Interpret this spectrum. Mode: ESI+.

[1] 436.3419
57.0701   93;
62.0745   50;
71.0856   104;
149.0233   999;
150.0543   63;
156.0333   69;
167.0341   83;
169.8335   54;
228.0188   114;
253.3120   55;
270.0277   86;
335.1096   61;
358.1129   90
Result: Likely formula C26H42O4 ([M+NH4]+, ion C26H46NO4+). RT 95 s.

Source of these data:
Acquired on: Q Exactive
Method: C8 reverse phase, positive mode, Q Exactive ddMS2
Run type: blank
Study: Mice GIMap Small-Intestine Positive
